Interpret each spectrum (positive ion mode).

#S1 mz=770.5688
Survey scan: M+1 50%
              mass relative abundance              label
           81.0698              0.089            C6H9+
           95.0853              0.111           C7H11+
          109.1008              0.064           C8H13+
          121.1009              0.049           C9H13+
          123.1164              0.051           C9H15+
          170.0574              0.274       C4H13NO4P+
          184.0731              0.071       C5H15NO4P+
          265.2526              0.055         C18H33O+
          601.5184              1.000        C39H69O4+
          602.5225              0.087
ID: Lipid PE 38:3 (C43H80NO8P, [M+H]+); chains and positions are not fixed. Retention 707 s. Energy setting: 30.

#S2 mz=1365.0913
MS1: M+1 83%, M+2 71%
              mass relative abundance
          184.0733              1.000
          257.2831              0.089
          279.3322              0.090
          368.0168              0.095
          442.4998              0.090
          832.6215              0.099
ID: Not annotated. Retention 706 s. Energy setting: 30.

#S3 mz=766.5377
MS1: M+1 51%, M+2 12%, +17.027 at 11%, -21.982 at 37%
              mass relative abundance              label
           81.0697              0.111            C6H9+
           91.0540              0.084            C7H7+
           95.0853              0.160           C7H11+
          109.1010              0.107           C8H13+
          119.0853              0.115           C9H11+
          135.1168              0.085          C10H15+
          203.1794              0.109          C15H23+
          339.2888              0.677        C21H39O3+
          625.5179              1.000        C41H69O4+
          626.5224              0.116
ID: phosphatidylethanolamine; PE 38:5; C43H76NO8P; [M+H]+. Sum composition; the individual chains are not resolved. Retention 705 s. Energy setting: 30.

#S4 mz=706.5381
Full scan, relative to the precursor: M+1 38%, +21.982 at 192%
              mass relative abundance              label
          170.0580              0.438       C4H13NO4P+
          287.3480              0.308
          352.9282              0.316
          439.9989              0.303
          537.4898              1.000       C37H63NO+•
ID: Composition C38H77NO8P+; not identified further. Retention 706 s. Energy setting: 30.

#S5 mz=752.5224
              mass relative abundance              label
           86.0962              0.026
          184.0732              1.000       C5H15NO4P+
ID: Lipid PC 34:5 (C42H74NO8P, [M+H]+); chains and positions are not fixed. Retention 709 s. Energy setting: 30.

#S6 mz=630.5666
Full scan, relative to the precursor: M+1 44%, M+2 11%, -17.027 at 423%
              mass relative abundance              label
           83.0490              0.175           C5H7O+
           83.0856              0.020
           85.0646              0.122           C5H9O+
           95.0490              0.098           C6H7O+
           97.1010              0.047           C7H13+
          113.0595              1.000          C6H9O2+
          129.9532              0.021
          173.0807              0.481         C8H13O4+
          195.1583              0.020
          311.2585              0.051
ID: Likely formula C37H72O6 ([M+NH4]+, ion C37H76NO6+). Retention 710 s. Energy setting: 30.
Possible structures for C37H72O6 [M+NH4]+ (probability): CC(=O)OC1CC(O)C(OC(C)CCCCCCCCCCCCCCCCCCCCCCCCCC(C)O)OC1C (in silico) 12% | none of these 88%

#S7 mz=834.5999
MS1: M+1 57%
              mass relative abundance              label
          184.0733              1.000       C5H15NO4P+
ID: Lipid PC 40:6 (C48H84NO8P, [M+H]+); chains and positions are not fixed. Retention 708 s. Energy setting: 30.

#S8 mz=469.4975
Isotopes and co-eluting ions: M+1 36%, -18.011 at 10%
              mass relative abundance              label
           55.0541              0.093            C4H7+
           57.0698              0.551            C4H9+
           69.0698              0.483            C5H9+
           71.0854              0.607           C5H11+
           83.0853              0.593           C6H11+
           85.1009              0.415           C6H13+
           97.1009              1.000           C7H13+
          111.1165              0.779           C8H15+
          125.1321              0.276           C9H17+
          139.1479              0.087          C10H19+
ID: Likely formula C31H64O2 ([M+H]+, ion C31H65O2+). Retention 707 s. Energy setting: 30.
Possible structures for C31H64O2 [M+H]+ (probability): hentriacontane-1,16-diol, CCCCCCCCCCCCCCCC(O)CCCCCCCCCCCCCCCO 8% | OCCCCCCCCCCCCCCCCCCCCCCCCCCCCCCCO (in silico) 7% | none of these 85%

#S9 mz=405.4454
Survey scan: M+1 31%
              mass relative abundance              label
           55.0542              0.115            C4H7+
           57.0698              0.569            C4H9+
           69.0699              0.434            C5H9+
           71.0853              0.537           C5H11+
           83.0853              0.640           C6H11+
           85.1010              0.381           C6H13+
           97.1009              1.000           C7H13+
          111.1166              0.538           C8H15+
          125.1325              0.198           C9H17+
          267.9580              0.093
ID: Precursor ion composition C29H57+; no structure assigned. Retention 706 s. Energy setting: 30.

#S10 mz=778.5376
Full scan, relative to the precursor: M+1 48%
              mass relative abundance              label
           91.0540              0.099            C7H7+
           93.0696              0.092            C7H9+
           95.0853              0.171           C7H11+
          109.1008              0.110           C8H13+
          117.0696              0.086            C9H9+
          121.1009              0.099           C9H13+
          131.0851              0.094          C10H11+
          353.3048              0.682        C22H41O3+
          637.5184              1.000        C42H69O4+
          638.5207              0.119
ID: Lipid: PE 39:6 (C44H76NO8P, [M+H]+). Sum composition; the individual chains are not resolved. Retention 708 s. Energy setting: 30.

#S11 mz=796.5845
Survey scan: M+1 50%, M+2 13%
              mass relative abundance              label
           86.0962              0.027
          184.0732              1.000       C5H15NO4P+
ID: Tentative composition C45H83NO8P+. Retention 705 s. Energy setting: 30.

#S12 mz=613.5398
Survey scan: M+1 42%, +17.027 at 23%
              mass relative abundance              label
           83.0490              0.223           C5H7O+
           85.0646              0.133           C5H9O+
           95.0489              0.115           C6H7O+
           97.1008              0.039
          111.1163              0.039
          113.0593              1.000          C6H9O2+
          173.0804              0.406         C8H13O4+
ID: Likely formula C37H72O6 ([M+H]+, ion C37H73O6+). Retention 708 s. Energy setting: 30.
Possible structures for C37H72O6 [M+H]+ (probability): CC(=O)OC1CC(O)C(OC(C)CCCCCCCCCCCCCCCCCCCCCCCCCC(C)O)OC1C (in silico) 10% | none of these 90%

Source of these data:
Source: Caenorhabditis elegans
MS platform: Thermo Orbitrap ID-X Tribrid
Method: positive mode lipidomics, C18
Time: day 1 adult
Medium: NGM plates with OP50, 51 mM NaCl
Material: whole worms (day 1 adults)
Genotype: wild type
Sample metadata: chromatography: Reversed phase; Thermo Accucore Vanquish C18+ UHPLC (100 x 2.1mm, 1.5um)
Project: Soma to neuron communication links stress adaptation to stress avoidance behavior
